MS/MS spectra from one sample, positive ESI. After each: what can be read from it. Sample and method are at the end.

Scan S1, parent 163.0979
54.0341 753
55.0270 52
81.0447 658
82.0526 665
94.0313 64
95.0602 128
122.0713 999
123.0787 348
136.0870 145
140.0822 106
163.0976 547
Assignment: Ion formula C8H11N4+; adduct and structure open. Estimated probability 1.00. Retention time: 587 s.
Peak formulas, by exact mass: 163.0976 precursor; 136.0870 C7H10N3+; 123.0787 C6H9N3+•; 122.0713 C6H8N3+; 95.0602 C5H7N2+; 81.0447 C4H5N2+; 54.0341 C3H4N+

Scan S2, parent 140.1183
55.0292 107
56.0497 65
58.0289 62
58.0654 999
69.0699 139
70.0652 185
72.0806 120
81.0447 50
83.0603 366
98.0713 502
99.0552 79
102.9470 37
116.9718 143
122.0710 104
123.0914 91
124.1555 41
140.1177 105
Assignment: Ion C7H14N3+, likely [M+H]+ of C7H13N3; structure open. Estimated probability 0.96. Retention time: 584 s.
Candidates for C7H13N3 [M+H]+, with the chance of each: 0.23 Triazabicyclodecene, C1CN=C2NCCCN2C1; 0.77 none of these
Peak formulas, by exact mass: 140.1177 precursor; 123.0914 C7H11N2+; 98.0713 C4H8N3+; 83.0603 C4H7N2+; 81.0447 C4H5N2+; 72.0806 C4H10N+; 70.0652 C4H8N+; 69.0699 C5H9+; 58.0654 C3H8N+; 56.0497 C3H6N+; 55.0292 C2H3N2+

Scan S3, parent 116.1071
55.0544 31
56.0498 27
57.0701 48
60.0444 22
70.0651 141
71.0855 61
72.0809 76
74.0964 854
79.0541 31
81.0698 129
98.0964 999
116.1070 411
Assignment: Ion formula C6H14NO+; adduct and structure open. Estimated probability 1.00. Retention time: 590 s.
Peak formulas, by exact mass: 116.1070 precursor; 98.0964 C6H12N+; 81.0698 C6H9+; 74.0964 C4H12N+; 72.0809 C4H10N+; 71.0855 C5H11+; 70.0651 C4H8N+; 57.0701 C4H9+

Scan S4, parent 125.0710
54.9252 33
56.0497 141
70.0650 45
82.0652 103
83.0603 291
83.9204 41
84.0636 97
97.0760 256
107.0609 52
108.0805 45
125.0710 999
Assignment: Ion C6H9N2O+, likely [M+H]+ of C6H8N2O; structure open. Estimated probability 0.75. Retention time: 593 s.
Peak formulas, by exact mass: 125.0710 precursor; 107.0609 C6H7N2+; 97.0760 C5H9N2+; 83.0603 C4H7N2+; 82.0652 C5H8N+; 70.0650 C4H8N+; 56.0497 C3H6N+

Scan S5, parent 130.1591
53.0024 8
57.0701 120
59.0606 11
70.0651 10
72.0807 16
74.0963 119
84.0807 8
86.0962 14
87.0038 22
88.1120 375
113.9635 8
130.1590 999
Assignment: Ion formula C8H20N+; adduct and structure open. Likely class: Organonitrogen compounds. Estimated probability 1.00. Retention time: 589 s.
Peak formulas, by exact mass: 130.1590 precursor; 88.1120 C5H14N+; 74.0963 C4H12N+; 72.0807 C4H10N+; 57.0701 C4H9+

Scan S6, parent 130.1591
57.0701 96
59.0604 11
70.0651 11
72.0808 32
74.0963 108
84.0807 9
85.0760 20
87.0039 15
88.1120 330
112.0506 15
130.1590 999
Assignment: Ion formula C8H20N+; adduct and structure open. Likely class: Organonitrogen compounds. Estimated probability 1.00. Retention time: 600 s.
Peak formulas, by exact mass: 130.1590 precursor; 88.1120 C5H14N+; 74.0963 C4H12N+; 72.0808 C4H10N+; 57.0701 C4H9+

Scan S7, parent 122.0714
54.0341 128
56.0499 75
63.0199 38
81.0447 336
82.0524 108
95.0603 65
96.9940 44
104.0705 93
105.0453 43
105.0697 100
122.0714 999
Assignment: Ion formula C6H8N3+; adduct and structure open. Estimated probability 1.00. Retention time: 595 s.
Peak formulas, by exact mass: 122.0714 precursor; 105.0453 C6H5N2+; 95.0603 C5H7N2+; 81.0447 C4H5N2+; 56.0499 C3H6N+; 54.0341 C3H4N+

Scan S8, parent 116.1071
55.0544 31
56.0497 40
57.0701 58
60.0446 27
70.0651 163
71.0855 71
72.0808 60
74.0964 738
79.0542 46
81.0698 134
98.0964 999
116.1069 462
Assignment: Ion formula C6H14NO+; adduct and structure open. Estimated probability 1.00. Retention time: 597 s.
Peak formulas, by exact mass: 116.1069 precursor; 98.0964 C6H12N+; 81.0698 C6H9+; 74.0964 C4H12N+; 72.0808 C4H10N+; 71.0855 C5H11+; 70.0651 C4H8N+; 57.0701 C4H9+; 56.0497 C3H6N+

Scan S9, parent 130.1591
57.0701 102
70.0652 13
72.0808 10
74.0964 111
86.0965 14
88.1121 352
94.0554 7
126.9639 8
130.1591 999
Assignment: Ion formula C8H20N+; adduct and structure open. Estimated probability 1.00. Retention time: 586 s.
Peak formulas, by exact mass: 130.1591 precursor; 88.1121 C5H14N+; 74.0964 C4H12N+; 57.0701 C4H9+

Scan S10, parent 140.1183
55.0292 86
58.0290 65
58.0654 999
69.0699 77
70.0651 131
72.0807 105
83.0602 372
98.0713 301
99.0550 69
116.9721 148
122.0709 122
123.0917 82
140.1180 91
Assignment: Ion C7H14N3+, likely [M+H]+ of C7H13N3; structure open. Estimated probability 0.96. Retention time: 592 s.
Candidates for C7H13N3 [M+H]+, with the chance of each: 0.23 Triazabicyclodecene, C1CN=C2NCCCN2C1; 0.77 none of these
Peak formulas, by exact mass: 140.1180 precursor; 123.0917 C7H11N2+; 98.0713 C4H8N3+; 83.0602 C4H7N2+; 72.0807 C4H10N+; 70.0651 C4H8N+; 69.0699 C5H9+; 58.0654 C3H8N+; 55.0292 C2H3N2+

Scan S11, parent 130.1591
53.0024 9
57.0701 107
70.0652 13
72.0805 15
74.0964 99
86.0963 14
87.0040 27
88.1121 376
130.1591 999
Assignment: Ion formula C8H20N+; adduct and structure open. Estimated probability 1.00. Retention time: 597 s.
Peak formulas, by exact mass: 130.1591 precursor; 88.1121 C5H14N+; 74.0964 C4H12N+; 57.0701 C4H9+

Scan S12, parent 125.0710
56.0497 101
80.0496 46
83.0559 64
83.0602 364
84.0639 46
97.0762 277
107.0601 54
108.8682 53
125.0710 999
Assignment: Ion C6H9N2O+, likely [M+H]+ of C6H8N2O; structure open. Estimated probability 0.92. Retention time: 600 s.
Candidates for C6H8N2O [M+H]+, with the chance of each: 0.15 1-(1,4-dihydropyrazin-2-yl)ethanone, CC(=O)C1=CNC=CN1; 0.08 1-(1-methylimidazol-2-yl)ethanone, CC(=O)c1nccn1C; 0.03 1-(2-methyl-4H-imidazol-5-yl)ethanone, CC(=O)C1=NC(C)=NC1; 0.74 none of these
Peak formulas, by exact mass: 125.0710 precursor; 107.0601 C6H7N2+; 97.0762 C5H9N2+; 83.0602 C4H7N2+; 80.0496 C5H6N+; 56.0497 C3H6N+

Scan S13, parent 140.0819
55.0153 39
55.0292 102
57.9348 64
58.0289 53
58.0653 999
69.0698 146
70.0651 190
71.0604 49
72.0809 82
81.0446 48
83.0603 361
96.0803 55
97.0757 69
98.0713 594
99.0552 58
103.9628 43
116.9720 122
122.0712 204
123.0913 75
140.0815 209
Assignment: Ion formula C6H10N3O+; adduct and structure open. Estimated probability 1.00. Retention time: 588 s.
Peak formulas, by exact mass: 140.0815 precursor; 122.0712 C6H8N3+; 99.0552 C4H7N2O+; 98.0713 C4H8N3+; 97.0757 C5H9N2+; 83.0603 C4H7N2+; 81.0446 C4H5N2+; 72.0809 C4H10N+; 71.0604 C3H7N2+; 70.0651 C4H8N+; 69.0698 C5H9+; 58.0653 C3H8N+; 58.0289 C2H4NO+; 55.0292 C2H3N2+

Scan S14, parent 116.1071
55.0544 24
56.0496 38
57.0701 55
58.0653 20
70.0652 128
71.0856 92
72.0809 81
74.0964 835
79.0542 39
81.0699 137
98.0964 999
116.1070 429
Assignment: Ion formula C6H14NO+; adduct and structure open. Estimated probability 1.00. Retention time: 586 s.
Peak formulas, by exact mass: 116.1070 precursor; 98.0964 C6H12N+; 81.0699 C6H9+; 74.0964 C4H12N+; 72.0809 C4H10N+; 71.0856 C5H11+; 70.0652 C4H8N+; 57.0701 C4H9+

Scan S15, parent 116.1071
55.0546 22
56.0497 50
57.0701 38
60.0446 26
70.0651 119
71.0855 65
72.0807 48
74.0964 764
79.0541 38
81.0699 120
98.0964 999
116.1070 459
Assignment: Ion formula C6H14NO+; adduct and structure open. Estimated probability 1.00. Retention time: 593 s.
Peak formulas, by exact mass: 116.1070 precursor; 98.0964 C6H12N+; 81.0699 C6H9+; 74.0964 C4H12N+; 72.0807 C4H10N+; 71.0855 C5H11+; 70.0651 C4H8N+; 56.0497 C3H6N+

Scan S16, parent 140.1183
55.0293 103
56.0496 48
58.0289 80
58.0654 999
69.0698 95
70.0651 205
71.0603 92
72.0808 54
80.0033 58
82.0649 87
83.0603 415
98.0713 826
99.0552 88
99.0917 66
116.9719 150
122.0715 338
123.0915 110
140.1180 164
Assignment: Ion C7H14N3+, likely [M+H]+ of C7H13N3; structure open. Estimated probability 0.94. Retention time: 596 s.
Candidates for C7H13N3 [M+H]+, with the chance of each: 0.23 Triazabicyclodecene, C1CN=C2NCCCN2C1; 0.77 none of these
Peak formulas, by exact mass: 140.1180 precursor; 123.0915 C7H11N2+; 99.0917 C5H11N2+; 98.0713 C4H8N3+; 83.0603 C4H7N2+; 82.0649 C5H8N+; 72.0808 C4H10N+; 71.0603 C3H7N2+; 70.0651 C4H8N+; 69.0698 C5H9+; 58.0654 C3H8N+; 56.0496 C3H6N+; 55.0293 C2H3N2+

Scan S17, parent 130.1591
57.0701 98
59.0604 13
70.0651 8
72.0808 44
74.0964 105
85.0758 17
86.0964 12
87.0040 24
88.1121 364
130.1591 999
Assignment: Ion formula C8H20N+; adduct and structure open. Likely class: Organonitrogen compounds. Estimated probability 1.00. Retention time: 593 s.
Peak formulas, by exact mass: 130.1591 precursor; 88.1121 C5H14N+; 74.0964 C4H12N+; 72.0808 C4H10N+; 57.0701 C4H9+

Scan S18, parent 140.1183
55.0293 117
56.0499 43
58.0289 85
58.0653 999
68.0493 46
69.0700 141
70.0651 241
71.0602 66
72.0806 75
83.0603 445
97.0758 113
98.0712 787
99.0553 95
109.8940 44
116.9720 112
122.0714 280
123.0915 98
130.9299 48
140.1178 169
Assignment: Ion C7H14N3+, likely [M+H]+ of C7H13N3; structure open. Estimated probability 0.95. Retention time: 588 s.
Candidates for C7H13N3 [M+H]+, with the chance of each: 0.23 Triazabicyclodecene, C1CN=C2NCCCN2C1; 0.77 none of these
Peak formulas, by exact mass: 140.1178 precursor; 123.0915 C7H11N2+; 98.0712 C4H8N3+; 97.0758 C5H9N2+; 83.0603 C4H7N2+; 72.0806 C4H10N+; 71.0602 C3H7N2+; 70.0651 C4H8N+; 69.0700 C5H9+; 68.0493 C4H6N+; 58.0653 C3H8N+; 56.0499 C3H6N+; 55.0293 C2H3N2+

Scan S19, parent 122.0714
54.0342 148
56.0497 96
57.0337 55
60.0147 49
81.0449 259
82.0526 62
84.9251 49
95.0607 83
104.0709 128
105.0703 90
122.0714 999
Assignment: Ion formula C6H8N3+; adduct and structure open. Estimated probability 1.00. Retention time: 584 s.
Peak formulas, by exact mass: 122.0714 precursor; 95.0607 C5H7N2+; 81.0449 C4H5N2+; 56.0497 C3H6N+; 54.0342 C3H4N+

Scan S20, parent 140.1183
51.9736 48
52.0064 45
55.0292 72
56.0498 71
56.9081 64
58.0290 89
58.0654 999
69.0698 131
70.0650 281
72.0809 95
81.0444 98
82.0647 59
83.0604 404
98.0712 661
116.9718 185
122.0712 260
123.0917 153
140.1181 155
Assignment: Ion C7H14N3+, likely [M+H]+ of C7H13N3; structure open. Estimated probability 0.95. Retention time: 599 s.
Candidates for C7H13N3 [M+H]+, with the chance of each: 0.23 Triazabicyclodecene, C1CN=C2NCCCN2C1; 0.77 none of these
Peak formulas, by exact mass: 140.1181 precursor; 123.0917 C7H11N2+; 98.0712 C4H8N3+; 83.0604 C4H7N2+; 82.0647 C5H8N+; 81.0444 C4H5N2+; 72.0809 C4H10N+; 70.0650 C4H8N+; 69.0698 C5H9+; 58.0654 C3H8N+; 56.0498 C3H6N+; 55.0292 C2H3N2+

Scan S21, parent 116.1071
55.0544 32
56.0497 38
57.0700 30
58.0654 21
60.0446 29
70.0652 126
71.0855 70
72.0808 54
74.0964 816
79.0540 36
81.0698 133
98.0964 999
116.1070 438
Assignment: Ion formula C6H14NO+; adduct and structure open. Estimated probability 1.00. Retention time: 583 s.
Peak formulas, by exact mass: 116.1070 precursor; 98.0964 C6H12N+; 81.0698 C6H9+; 74.0964 C4H12N+; 72.0808 C4H10N+; 71.0855 C5H11+; 70.0652 C4H8N+

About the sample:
Source: Mus musculus
Mass spectrometer: Q Exactive
Study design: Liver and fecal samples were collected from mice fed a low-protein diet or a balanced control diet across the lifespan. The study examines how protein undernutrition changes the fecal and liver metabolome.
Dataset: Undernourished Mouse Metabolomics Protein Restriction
